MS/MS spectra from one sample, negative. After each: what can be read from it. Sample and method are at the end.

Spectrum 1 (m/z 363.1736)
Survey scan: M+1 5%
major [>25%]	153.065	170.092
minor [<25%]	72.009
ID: No annotation. RT 297 s. Energy setting: 77.

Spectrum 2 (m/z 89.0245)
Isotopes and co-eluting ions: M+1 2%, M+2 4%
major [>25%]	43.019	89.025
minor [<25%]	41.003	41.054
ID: Fragment formulas: 43.019 C2H3O-, 41.003 C2HO-. The ion is C3H5O3-. RT 360 s. Energy setting: 77.

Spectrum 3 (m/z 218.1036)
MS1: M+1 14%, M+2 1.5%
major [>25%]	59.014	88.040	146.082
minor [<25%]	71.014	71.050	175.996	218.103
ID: Diagnostic: 59.014 acetate or sugar cross-ring ion. [M-H]- of pantothenic acid (C9H17NO5); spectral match. CC(C)(CO)C(O)C(=O)NCCC(=O)O. Belongs to Organic oxygen compounds / Organooxygen compounds. RT 358 s. Energy setting: 77.

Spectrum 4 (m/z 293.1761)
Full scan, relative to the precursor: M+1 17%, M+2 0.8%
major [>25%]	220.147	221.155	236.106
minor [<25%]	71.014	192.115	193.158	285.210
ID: No annotation. RT 365 s. Energy setting: 77.

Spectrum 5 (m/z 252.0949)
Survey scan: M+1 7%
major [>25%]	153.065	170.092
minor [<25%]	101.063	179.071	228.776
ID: Unknown. RT 308 s. Energy setting: 77.

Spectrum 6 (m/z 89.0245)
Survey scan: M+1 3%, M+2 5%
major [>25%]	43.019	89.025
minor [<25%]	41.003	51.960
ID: Fragments: 43.019 C2H3O-, 41.003 C2HO-. The ion is C3H5O3-. RT 364 s. Energy setting: 77.

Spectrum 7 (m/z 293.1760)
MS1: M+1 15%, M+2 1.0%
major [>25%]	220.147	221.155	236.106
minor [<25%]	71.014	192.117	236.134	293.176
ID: Unknown. RT 299 s. Energy setting: 77.

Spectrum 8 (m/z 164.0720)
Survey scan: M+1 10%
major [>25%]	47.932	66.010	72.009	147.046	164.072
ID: Likely formula C9H11NO2 ([M-H]-, ion C9H10NO2-). RT 318 s. Energy setting: 77.
Structure candidates for C9H11NO2 [M-H]-, most likely first: Phenylalanine, NC(Cc1ccccc1)C(=O)O: 0.48 | something else: 0.52

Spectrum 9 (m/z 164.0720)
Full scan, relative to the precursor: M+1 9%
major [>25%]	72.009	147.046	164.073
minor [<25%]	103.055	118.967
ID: Fragment formulas: 147.046 C9H7O2-, 103.055 C8H7-, 72.009 C2H2NO2-. C9H11NO2, seen as [M-H]-; assigned to Phenylalanine, NC(Cc1ccccc1)C(=O)O. Likely class: Carboxylic acids and derivatives. RT 314 s. Energy setting: 77.
Structure candidates for C9H11NO2 [M-H]-, most likely first: Phenylalanine, NC(Cc1ccccc1)C(=O)O: 0.95 | something else: 0.05

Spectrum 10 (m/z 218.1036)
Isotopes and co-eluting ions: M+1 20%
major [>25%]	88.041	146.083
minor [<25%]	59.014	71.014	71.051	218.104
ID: Main product ions: 146.083 C6H12NO3-, 88.041 C3H6NO2-. [M-H]- of pantothenic acid (C9H17NO5); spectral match. CC(C)(CO)C(O)C(=O)NCCC(=O)O. RT 354 s. Energy setting: 77.

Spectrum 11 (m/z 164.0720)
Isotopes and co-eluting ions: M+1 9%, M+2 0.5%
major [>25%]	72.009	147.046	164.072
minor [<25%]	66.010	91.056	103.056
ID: Fragment formulas: 147.046 C9H7O2-, 103.056 C8H7-, 91.056 C7H7-, 72.009 C2H2NO2-. C9H11NO2, seen as [M-H]-; assigned to Phenylalanine, NC(Cc1ccccc1)C(=O)O. Likely class: Carboxylic acids and derivatives. RT 294 s. Energy setting: 77.
Structure candidates for C9H11NO2 [M-H]-, most likely first: Phenylalanine, NC(Cc1ccccc1)C(=O)O: 0.97 | something else: 0.03

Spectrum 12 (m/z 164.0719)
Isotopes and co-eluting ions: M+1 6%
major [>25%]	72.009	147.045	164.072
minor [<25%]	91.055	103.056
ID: Main product ions: 147.045 C9H7O2-, 103.056 C8H7-, 72.009 C2H2NO2-. C9H11NO2, seen as [M-H]-; assigned to Phenylalanine, NC(Cc1ccccc1)C(=O)O. Likely class: Carboxylic acids and derivatives. RT 304 s. Energy setting: 77.
Structure candidates for C9H11NO2 [M-H]-, most likely first: Phenylalanine, NC(Cc1ccccc1)C(=O)O: 0.97 | something else: 0.03

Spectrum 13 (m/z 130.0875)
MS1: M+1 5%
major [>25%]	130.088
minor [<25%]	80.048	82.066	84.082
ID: Fragment formulas: 84.082 C5H10N-, 82.066 C5H8N-. The ion is C6H12NO2-. RT 305 s. Energy setting: 77.

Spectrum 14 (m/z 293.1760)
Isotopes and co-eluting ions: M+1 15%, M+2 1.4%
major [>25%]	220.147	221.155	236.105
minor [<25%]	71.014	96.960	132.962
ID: Fragments: 221.155 C14H21O2-, 71.014 C3H3O2-. Precursor ion composition C17H25O4-; no structure assigned. RT 282 s. Energy setting: 77.

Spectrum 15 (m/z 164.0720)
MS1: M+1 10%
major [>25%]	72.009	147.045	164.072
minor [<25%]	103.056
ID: C9H11NO2, seen as [M-H]-; assigned to Phenylalanine, NC(Cc1ccccc1)C(=O)O. Likely class: Carboxylic acids and derivatives. RT 307 s. Energy setting: 77.
Structure candidates for C9H11NO2 [M-H]-, most likely first: Phenylalanine, NC(Cc1ccccc1)C(=O)O: 0.97 | something else: 0.03

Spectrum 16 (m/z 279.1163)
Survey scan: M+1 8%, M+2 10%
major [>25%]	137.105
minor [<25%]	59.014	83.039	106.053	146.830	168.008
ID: Unassigned. RT 312 s. Energy setting: 77.

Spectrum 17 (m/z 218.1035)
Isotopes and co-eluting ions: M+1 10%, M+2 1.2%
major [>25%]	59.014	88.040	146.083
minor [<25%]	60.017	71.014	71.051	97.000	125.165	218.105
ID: Assigned ions: 146.083 C6H12NO3-, 88.040 C3H6NO2-, 71.051 C4H7O-, 59.014 C2H3O2-. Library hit: pantothenic acid; C9H17NO5; [M-H]-; CC(C)(CO)C(O)C(=O)NCCC(=O)O. Compound class: Organic oxygen compounds > Organooxygen compounds. RT 361 s. Energy setting: 77.

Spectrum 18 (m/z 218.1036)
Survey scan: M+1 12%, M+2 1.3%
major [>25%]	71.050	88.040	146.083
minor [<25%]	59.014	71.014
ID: Fragments: 146.083 C6H12NO3-, 88.040 C3H6NO2-, 71.050 C4H7O-. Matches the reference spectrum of pantothenic acid. Formula C9H17NO5, ion [M-H]-, structure CC(C)(CO)C(O)C(=O)NCCC(=O)O. Class: Organooxygen compounds. RT 365 s. Energy setting: 77.

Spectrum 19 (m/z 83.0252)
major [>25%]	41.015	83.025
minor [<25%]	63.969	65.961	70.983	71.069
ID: The ion is C3H3N2O-. RT 347 s. Energy setting: 77.
Structure candidates for C3H4N2O [M-H]-, most likely first: 1,3-Dihydroimidazol-2-one, O=c1[nH]cc[nH]1: 0.28 | Cyanoacetamide, N#CCC(N)=O: 0.06 | 4H-1,3-oxazol-5-imine, N=C1CN=CO1: 0.06 | something else: 0.60

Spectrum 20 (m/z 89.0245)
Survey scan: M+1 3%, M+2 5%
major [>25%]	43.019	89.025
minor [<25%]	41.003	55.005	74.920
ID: Assigned ions: 43.019 C2H3O-, 41.003 C2HO-. The ion is C3H5O3-. RT 356 s. Energy setting: 77.

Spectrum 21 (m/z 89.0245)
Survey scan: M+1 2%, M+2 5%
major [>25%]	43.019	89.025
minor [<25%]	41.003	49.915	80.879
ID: Main product ions: 43.019 C2H3O-, 41.003 C2HO-. The ion is C3H5O3-. RT 353 s. Energy setting: 77.

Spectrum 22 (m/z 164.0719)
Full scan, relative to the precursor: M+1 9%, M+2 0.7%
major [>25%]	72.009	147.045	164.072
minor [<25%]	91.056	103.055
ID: Peaks explained: 147.045 C9H7O2-, 103.055 C8H7-, 72.009 C2H2NO2-. C9H11NO2, seen as [M-H]-; assigned to Phenylalanine, NC(Cc1ccccc1)C(=O)O. Likely class: Carboxylic acids and derivatives. RT 301 s. Energy setting: 77.
Structure candidates for C9H11NO2 [M-H]-, most likely first: Phenylalanine, NC(Cc1ccccc1)C(=O)O: 0.97 | something else: 0.03

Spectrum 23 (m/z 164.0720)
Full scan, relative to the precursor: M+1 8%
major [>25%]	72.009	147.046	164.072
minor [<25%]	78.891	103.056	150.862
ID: Peaks explained: 147.046 C9H7O2-, 72.009 C2H2NO2-. C9H11NO2, seen as [M-H]-; assigned to Phenylalanine, NC(Cc1ccccc1)C(=O)O. Likely class: Carboxylic acids and derivatives. RT 288 s. Energy setting: 77.
Structure candidates for C9H11NO2 [M-H]-, most likely first: Phenylalanine, NC(Cc1ccccc1)C(=O)O: 0.96 | something else: 0.04

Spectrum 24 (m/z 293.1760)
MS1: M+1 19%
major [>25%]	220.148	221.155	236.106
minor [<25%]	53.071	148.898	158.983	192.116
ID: C17H25O4- fits the precursor and fragments; [M+CH3COO]- of C15H22O2. Structure not assigned. RT 331 s. Energy setting: 77.

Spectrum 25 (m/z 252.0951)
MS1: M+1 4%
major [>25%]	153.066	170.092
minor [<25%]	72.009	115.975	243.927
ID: No confident match or formula. RT 297 s. Energy setting: 77.

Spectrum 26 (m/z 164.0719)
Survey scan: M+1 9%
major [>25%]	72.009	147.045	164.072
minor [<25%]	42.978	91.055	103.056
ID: Assigned ions: 147.045 C9H7O2-, 103.056 C8H7-, 91.055 C7H7-, 72.009 C2H2NO2-. C9H11NO2, seen as [M-H]-; assigned to Phenylalanine, NC(Cc1ccccc1)C(=O)O. Likely class: Carboxylic acids and derivatives. RT 291 s. Energy setting: 77.
Structure candidates for C9H11NO2 [M-H]-, most likely first: Phenylalanine, NC(Cc1ccccc1)C(=O)O: 0.97 | something else: 0.03

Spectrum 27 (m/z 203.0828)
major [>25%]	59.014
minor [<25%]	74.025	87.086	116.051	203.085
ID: Fragment formulas: 116.051 C8H6N-, 74.025 C2H4NO2-, 59.014 C2H3O2-. Likely formula C11H12N2O2 ([M-H]-, ion C11H11N2O2-). RT 353 s. Energy setting: 77.
Structure candidates for C11H12N2O2 [M-H]-, most likely first: Tryptophan, NC(Cc1c[nH]c2ccccc12)C(=O)O: 0.10 | something else: 0.90

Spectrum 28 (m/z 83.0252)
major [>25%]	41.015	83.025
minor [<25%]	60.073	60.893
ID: Likely formula C3H4N2O ([M-H]-, ion C3H3N2O-). RT 291 s. Energy setting: 77.
Structure candidates for C3H4N2O [M-H]-, most likely first: N-cyanoacetamide, CC(=O)NC#N: 0.19 | 1,3-Dihydroimidazol-2-one, O=c1[nH]cc[nH]1: 0.04 | something else: 0.77

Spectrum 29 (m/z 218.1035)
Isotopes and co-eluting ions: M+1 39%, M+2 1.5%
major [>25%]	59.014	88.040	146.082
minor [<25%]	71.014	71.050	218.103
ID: Diagnostic: 59.014 acetate or sugar cross-ring ion. Putatively pantothenic acid (C9H17NO5, [M-H]-): CC(C)(CO)C(O)C(=O)NCCC(=O)O. RT 350 s. Energy setting: 77.

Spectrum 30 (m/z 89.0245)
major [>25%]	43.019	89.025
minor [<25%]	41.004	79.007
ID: Main product ions: 43.019 C2H3O-, 41.004 C2HO-. The ion is C3H5O3-. RT 296 s. Energy setting: 77.

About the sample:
Species: Escherichia coli
Acquired on: Thermo Orbitrap Exploris 240
Sample: material: bacterial cell pellet; time: 2 h; strain: clinical isolate; treatment: untreated growth control; timepoint: 2h
Data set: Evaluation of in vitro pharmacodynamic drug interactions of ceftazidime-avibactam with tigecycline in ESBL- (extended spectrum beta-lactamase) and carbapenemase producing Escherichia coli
